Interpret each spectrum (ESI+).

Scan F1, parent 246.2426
strong (>30%): 246.2425 [C14H32NO2+ precursor]
medium (5-30%): 88.0762 70.0658 106.0865 57.0707 [C4H9+] 228.2317 [C14H30NO+] 102.0916
weak (<5%): 71.0861 [C5H11+] 59.9800
Which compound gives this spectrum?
The ion is C14H32NO2+. Collision energy 27.5.

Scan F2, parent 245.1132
strong (>30%): 84.0449 [C4H6NO+] 113.0348 [C4H5N2O2+] 116.0708 [C5H10NO2+] 130.0500 [C5H8NO3+]
medium (5-30%): 70.0658 [C4H8N+] 182.0814 [C9H12NO3+] 245.1131 [C10H17N2O5+ precursor] 74.0243 [C2H4NO2+] 88.0762 [C4H10NO+] 70.0294 [C3H4NO+] 128.0709 [C6H10NO2+] 86.0970 [C5H12N+] 124.0759 [C7H10NO+]
weak (<5%): 84.0815 [C5H10N+] 228.0870 [C10H14NO5+] 85.0291 [C4H5O2+] 96.0086 [C4H2NO2+]
What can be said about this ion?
The ion is C10H17N2O5+. Collision energy 27.5.

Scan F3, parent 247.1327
strong (>30%): 109.1016 [C8H13+] 247.1328 [C15H19O3+ precursor] 67.0549 [C5H7+] 229.1220 [C15H17O2+] 145.0647 [C10H9O+] 91.0546 [C7H7+] 81.0704 [C6H9+] 131.0859 [C10H11+] 95.0861 [C7H11+] 105.0703 [C8H9+] 57.0706 [C4H9+] 187.1484
medium (5-30%): 117.0703 [C9H9+] 219.1379 [C14H19O2+] 145.1013 [C11H13+] 104.9924 83.0498 [C5H7O+] 119.0858 [C9H11+]
Annotation?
The ion is C15H19O3+. Collision energy 27.5.

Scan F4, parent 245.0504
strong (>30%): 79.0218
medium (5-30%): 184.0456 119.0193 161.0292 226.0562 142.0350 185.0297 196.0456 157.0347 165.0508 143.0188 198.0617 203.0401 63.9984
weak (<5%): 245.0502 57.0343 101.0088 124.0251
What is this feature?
No confident match or formula. Collision energy 27.5.

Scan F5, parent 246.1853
strong (>30%): 159.1168 [C12H15+] 246.1853 [C16H24NO+ precursor] 117.0701 [C9H9+] 131.0856 [C10H11+]
medium (5-30%): 145.1012 [C11H13+] 201.1636 [C15H21+] 129.0697 [C10H9+] 91.0547 [C7H7+] 130.0781 157.1013 [C12H13+] 173.1324 [C13H17+]
weak (<5%): 119.0860 [C9H11+]
Which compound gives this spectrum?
The ion is C16H24NO+. Collision energy 27.5.

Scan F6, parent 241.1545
strong (>30%): 241.1544 [C12H21N2O3+ precursor]
medium (5-30%): 58.0659 [C3H8N+] 84.0813 [C5H10N+]
weak (<5%): 70.0658 [C4H8N+] 196.0964 [C10H14NO3+] 128.1072 [C7H14NO+] 98.0968 [C6H12N+] 204.9881
Identity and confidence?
The ion is C12H21N2O3+. Collision energy 27.5.
Chance of each structure: N,N-dimethyl-prolyl-proline, C[N+]1(C)CCCC1C(=O)N1CCCC1C(=O)O as [M]+: 30%; CN(C)CCC=CC(=O)N1CCCC1C(=O)O as [M+H]+ (in silico): 3%; not listed: 67%

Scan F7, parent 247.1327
strong (>30%): 247.1329 [C15H19O3+ precursor] 91.0546 [C7H7+] 201.1274 [C14H17O+] 117.0701 [C9H9+] 105.0702 [C8H9+] 229.1223 [C15H17O2+] 95.0493 [C6H7O+] 145.0647 [C10H9O+] 131.0856 [C10H11+] 121.0651 [C8H9O+] 93.0703 [C7H9+] 135.0805 [C9H11O+] 53.0394 [C4H5+] 107.0497 [C7H7O+] 83.0498 [C5H7O+] 133.1014 [C10H13+] 81.0705 [C6H9+]
medium (5-30%): 81.0340 [C5H5O+]
Best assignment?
Level 3: related to the [M+H-2H2O]+ ion of Dihydroartemisinin, CC1CCC2C(C)C(O)OC3OC4(C)CCC1C32OO4, with -H2 (-2.0157 Da). Ion formula C15H19O3+. The scaffold is a hypothesis. Collision energy 27.5.

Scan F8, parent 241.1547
strong (>30%): 241.1545 [C12H21N2O3+ precursor]
medium (5-30%): 58.0659 [C3H8N+] 84.0814 [C5H10N+] 196.0972 [C10H14NO3+]
weak (<5%): 70.0659 [C4H8N+] 128.1070 [C7H14NO+] 98.0966 [C6H12N+] 81.0339 [C5H5O+] 144.1014 [C7H14NO2+] 120.9627 186.2063
Identity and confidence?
The ion is C12H21N2O3+. Collision energy 27.5.
Chance of each structure: N,N-dimethyl-prolyl-proline, C[N+]1(C)CCCC1C(=O)N1CCCC1C(=O)O as [M]+: 30%; CN(C)CCC=CC(=O)N1CCCC1C(=O)O as [M+H]+ (in silico): 3%; not listed: 67%

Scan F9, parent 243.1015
strong (>30%): 197.0961 [C14H13O+] 169.1011 [C13H13+] 154.0777 [C12H10+•] 243.1013 [C15H15O3+ precursor]
medium (5-30%): 182.0728 [C13H10O+•] 141.0701 [C11H9+] 225.0916 [C15H13O2+] 215.1065 [C14H15O2+] 179.0856 [C14H11+] 153.0696 [C12H9+] 165.0694 [C13H9+] 69.0342 [C4H5O+] 129.0700 [C10H9+] 128.0624 [C10H8+•] 143.0855 [C11H11+] 166.0774 181.1013 [C14H13+] 187.1124 [C13H15O+]
Annotation?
The ion is C15H15O3+. Collision energy 27.5.

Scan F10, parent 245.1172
strong (>30%): 133.0649 [C9H9O+] 105.0702 [C8H9+] 147.0804 [C10H11O+]
medium (5-30%): 81.0341 [C5H5O+] 129.0702 [C10H9+] 91.0547 [C7H7+] 245.1162 [C15H17O3+ precursor] 199.1110 55.0187 [C3H3O+] 119.0859 [C9H11+] 131.0856 [C10H11+] 146.0724 [C10H10O+•] 117.0703 [C9H9+] 227.1071 [C15H15O2+] 145.0647 [C10H9O+] 143.0854 [C11H11+] 79.0549 [C6H7+] 156.0937
Annotation?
The ion is C15H17O3+. Collision energy 27.5.

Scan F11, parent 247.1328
strong (>30%): 247.1324 [C15H19O3+ precursor] 201.1271 [C14H17O+] 145.0647 [C10H9O+] 91.0547 [C7H7+] 105.0701 [C8H9+] 117.0703 [C9H9+]
medium (5-30%): 83.0497 [C5H7O+] 131.0855 [C10H11+] 93.0703 [C7H9+] 79.0549 [C6H7+] 133.0647 [C9H9O+] 121.0648 [C8H9O+] 229.1227 [C15H17O2+] 135.0806 [C9H11O+] 95.0496 [C6H7O+] 67.0550 [C5H7+] 107.0858 [C8H11+] 81.0341 [C5H5O+]
What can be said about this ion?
The ion is C15H19O3+. Collision energy 27.5.

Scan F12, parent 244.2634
strong (>30%): 244.2633 [C15H34NO+ precursor]
medium (5-30%): 57.0707 [C4H9+] 62.0607 [C2H8NO+] 71.0862 [C5H11+]
weak (<5%): 58.0657 [C3H8N+] 85.1015 [C6H13+] 226.2530 [C15H32N+] 213.0231 123.1115 72.0111
Best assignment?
C15H34NO+; most likely C15H33NO as [M+H]+. No structure assigned. Collision energy 27.5.
Chance of each structure for C15H33NO [M+H]+: 2-(tridecan-2-ylamino)ethanol, CCCCCCCCCCCC(C)NCCO: 15%; not listed: 85%

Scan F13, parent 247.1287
strong (>30%): 86.0969 [C5H12N+] 84.0450 [C4H6NO+] 72.0814 [C4H10N+]
medium (5-30%): 118.0865 [C5H12NO2+] 247.1279 [C10H19N2O5+ precursor] 69.0704 [C5H9+] 130.0500 [C5H8NO3+] 90.0375
weak (<5%): 118.0323 183.1123 [C9H15N2O2+] 229.1184 [C10H17N2O4+]
Best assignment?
C10H19N2O5+; most likely C10H18N2O5 as [M+H]+. No structure assigned. Collision energy 27.5.
Chance of each structure for C10H18N2O5 [M+H]+: Ile-Asp, CCC(C)C(N)C(=O)NC(CC(=O)O)C(=O)O: 14%; Leu-Asp, CC(C)CC(N)C(=O)NC(CC(=O)O)C(=O)O: 12%; Asp-Ile, CCC(C)C(NC(=O)C(N)CC(=O)O)C(=O)O: 3%; not listed: 71%

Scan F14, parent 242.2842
strong (>30%): 242.2840 [C16H36N+ precursor] 142.1591 [C9H20N+]
medium (5-30%): 100.1125 [C6H14N+] 186.2219 [C12H28N+] 184.2057 [C12H26N+] 130.1590 [C8H20N+] 57.0706 [C4H9+] 58.0658 [C3H8N+]
weak (<5%): 56.9655 200.9966 134.9963 181.0288 98.9757 81.0705
What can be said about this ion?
C16H36N, seen as [M]+; assigned to Tetrabutylammonium, CCCC[N+](CCCC)(CCCC)CCCC. Collision energy 27.5.
Chance of each structure for C16H36N [M]+: Tetrabutylammonium, CCCC[N+](CCCC)(CCCC)CCCC: 93%; not listed: 7%

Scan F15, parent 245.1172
strong (>30%): 135.0806 [C9H11O+] 245.1172 [C15H17O3+ precursor] 95.0497 [C6H7O+] 107.0859 [C8H11+] 163.0751 [C10H11O2+] 81.0340 [C5H5O+] 121.0650 [C8H9O+] 91.0546 [C7H7+] 203.1066 [C13H15O2+]
medium (5-30%): 105.0703 [C8H9+] 199.1117 [C14H15O+] 129.0700 [C10H9+] 161.0595 [C10H9O2+] 203.0708 [C12H11O3+] 185.0601 [C12H9O2+] 81.0705 [C6H9+] 57.0706 [C4H9+] 185.0965 [C13H13O+]
Which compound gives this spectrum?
The ion is C15H17O3+. Collision energy 27.5.

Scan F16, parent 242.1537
strong (>30%): 91.0547 [C7H7+]
medium (5-30%): 242.1535 [C16H20NO+ precursor] 150.0914 [C9H12NO+] 181.1011 [C14H13+]
What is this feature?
The ion is C16H20NO+. Collision energy 27.5.

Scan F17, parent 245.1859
strong (>30%): 72.0815 [C4H10N+] 86.0970 [C5H12N+] 146.1175 [C7H16NO2+]
medium (5-30%): 55.0550 [C4H7+] 245.1855 [C12H25N2O3+ precursor]
weak (<5%): 113.0352 [C4H5N2O2+] 142.0321
Which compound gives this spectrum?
C12H25N2O3+; most likely C12H24N2O3 as [M+H]+. No structure assigned. Collision energy 27.5.

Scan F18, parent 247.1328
strong (>30%): 145.0647 [C10H9O+] 163.0752 [C10H11O2+] 159.0801 [C11H11O+]
medium (5-30%): 191.0703 [C11H11O3+] 201.1274 [C14H17O+] 229.1224 [C15H17O2+] 247.1328 [C15H19O3+ precursor] 147.0805 [C10H11O+] 211.1117 [C15H15O+] 91.0548 [C7H7+] 121.0649 [C8H9O+] 117.0701 [C9H9+] 173.0963 [C12H13O+] 172.0885 133.0650 [C9H9O+] 173.0599 [C11H9O2+] 131.0858 [C10H11+] 115.0545 [C9H7+]
What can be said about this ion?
Level 3: related to the [M+H]+ ion of Dehydrocostus lactone, C=C1C(=O)OC2C1CCC(=C)C1CCC(=C)C12, with +O (+15.9949 Da). Likely C15H18O3, observed as [M+H]+. Treat the relationship as a lead only. Collision energy 27.5.

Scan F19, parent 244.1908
strong (>30%): 226.1801 [C13H24NO2+]
medium (5-30%): 83.0860 [C6H11+] 180.1745 [C12H22N+] 81.0705 [C6H9+] 95.0860 [C7H11+] 55.0551 [C4H7+] 69.0707 [C5H9+] 163.1479 [C12H19+] 107.0859 [C8H11+] 97.1019 [C7H13+] 93.0703 [C7H9+] 121.1013 [C9H13+] 67.0550 [C5H7+] 57.0706 [C4H9+] 79.0548 [C6H7+] 97.0652 [C6H9O+] 71.0862 [C5H11+]
weak (<5%): 100.0761 [C5H10NO+]
What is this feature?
C13H26NO3+; most likely C13H25NO3 as [M+H]+. No structure assigned. Collision energy 27.5.
Chance of each structure for C13H25NO3 [M+H]+: 13-amino-13-oxotridecanoic acid, NC(=O)CCCCCCCCCCCC(=O)O (in silico): 21%; not listed: 79%

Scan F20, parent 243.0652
strong (>30%): 149.0233 [C8H5O3+] 215.0701 [C13H11O3+] 243.0647 [C14H11O4+ precursor]
medium (5-30%): 121.0284 [C7H5O2+] 149.0959 197.0600 [C13H9O2+] 121.1015 107.0495 [C7H7O+] 107.0859 119.0860 207.1388 91.0548 [C7H7+] 169.0649 [C12H9O+] 95.0859 65.0392 [C5H5+] 147.0806 109.1015 93.0703
Annotation?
C14H11O4+; most likely C14H10O4 as [M+H]+. No structure assigned. Collision energy 27.5.

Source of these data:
Study organism: Ginkgo biloba
Mass spectrometer: Q Exactive
Title: Reference metabolome of Ginkgo biloba, several tissues, redundant spectra removed
